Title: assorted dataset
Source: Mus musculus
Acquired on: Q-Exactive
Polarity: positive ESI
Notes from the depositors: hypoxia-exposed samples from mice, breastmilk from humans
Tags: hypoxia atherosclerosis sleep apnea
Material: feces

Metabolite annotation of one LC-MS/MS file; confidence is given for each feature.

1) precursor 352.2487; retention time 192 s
317.211 (10, C20H29O3+ (loss of H2O + NH3)), 317.175 (9), 313.180 (27), 312.196 (11), 305.212 (7, C19H29O3+ (loss of CH5NO)), 271.170 (9, C18H23O2+ (loss of C2H11NO2)), 267.175 (100, C19H23O+ (loss of CH11NO3)), 253.159 (15, C18H21O+ (loss of C2H13NO3)), 249.164 (8, C19H21+), 211.112 (26), 209.133 (8), 167.107 (9, C10H15O2+), 164.071 (7, C9H10NO2+), 135.117 (8, C10H15+), 109.102 (8, C8H13+), 107.086 (9, C8H11+), 95.086 (8, C7H11+), 81.070 (7, C6H9+)
Assignment: Ion C20H34NO4+, likely [M+NH4]+ of C20H30O4; structure open.

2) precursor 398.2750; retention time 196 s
363.181 (4), 347.186 (4), 319.191 (3), 301.180 (4), 299.164 (3), 245.154 (3), 189.113 (4), 175.133 (3), 167.107 (4, C10H15O2+), 159.117 (3), 132.074 (7), 131.071 (100, C6H11O3+), 121.102 (3), 117.091 (7, C6H13O2+), 107.086 (4), 103.076 (15, C5H11O2+), 81.070 (3), 59.050 (79, C3H7O+)
Assignment: Ion C18H40NO8+, likely [M+NH4]+ of C18H36O8; structure open.
Chance of each structure for C18H36O8 [M+NH4]+: CC(O)COC(C)COC(C)COC(C)COC(C)COC(C)C(=O)O (in silico), p=20%; CC(O)COC(C)COC(C)COC(C)C(=O)OC(C)COC(C)CO, p=3%; none of these, p=77%

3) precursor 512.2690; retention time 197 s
476.247 (6), 448.252 (6), 388.257 (6), 387.253 (19, C24H35O4+), 369.243 (7, C24H33O3+), 351.232 (8, C24H31O2+), 333.222 (6), 323.237 (7), 208.064 (11, C7H14NO4S+), 175.112 (6, C12H15O+), 159.117 (6, C12H15+), 147.117 (7, C11H15+), 145.102 (7, C11H13+), 133.102 (5, C10H13+), 126.022 (100, C2H8NO3S+), 107.086 (7, C8H11+), 105.070 (8, C8H9+), 95.086 (7, C7H11+)
Assignment: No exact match. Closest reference: taurohyocholic acid, CC(CCC(=O)NCCS(=O)(=O)O)C1CCC2C3C(O)C(O)C4CC(O)CCC4(C)C3CCC12C ([M+H-2H2O]+ 480.2778), shifted by +31.9898 (+O2). Ion formula C26H42NO7S+. Most simply two more oxygens, position undetermined. The scaffold is a hypothesis.

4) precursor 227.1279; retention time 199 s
227.128 (99, precursor), 181.123 (20, C11H17O2+ (loss of CH2O2)), 164.115 (14), 163.112 (100, C11H15O+ (loss of CH2O2 + H2O)), 145.102 (35, C11H13+ (loss of CH6O4)), 136.121 (8), 135.117 (69, C10H15+ (loss of C2H4O4)), 121.102 (15, C9H13+), 119.086 (13, C9H11+), 109.102 (10, C8H13+), 107.086 (22, C8H11+), 107.049 (9, C7H7O+), 95.086 (35, C7H11+), 93.070 (23, C7H9+), 83.086 (9, C6H11+), 81.070 (15, C6H9+), 79.054 (12, C6H7+), 67.055 (7, C5H7+)
Assignment: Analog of Dodecanedioic acid (O=C(O)CCCCCCCCCCC(=O)O); mass difference -4.0313, -H4. So [M+H]+ of C12H18O4. Treat the relationship as a lead only.

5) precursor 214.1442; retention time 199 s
214.144 (69, precursor), 173.137 (3), 172.133 (35, C9H18NO2+ (loss of C2H2O)), 169.142 (12), 168.139 (100, C10H18NO+ (loss of CH2O2)), 156.102 (4), 154.123 (2), 150.128 (11, C10H16N+ (loss of CH2O2 + H2O)), 132.102 (4), 127.131 (3), 126.128 (43, C8H16N+ (loss of C3H4O3)), 112.076 (4), 109.101 (2), 97.065 (3), 86.097 (17, C5H12N+), 84.081 (2), 70.065 (4, C4H8N+), 69.070 (4, C5H9+)
Assignment: Ion C11H20NO3+, likely [M+H]+ of C11H19NO3; structure open.
Chance of each structure for C11H19NO3 [M+H]+: 4-methyl-2-[[(Z)-4-oxopent-2-en-2-yl]amino]pentanoic acid, CC(=O)C=C(C)NC(CC(C)C)C(=O)O, p=30%; CCC(C)C(NC(C)=CC(C)=O)C(=O)O (in silico), p=3%; none of these, p=67%
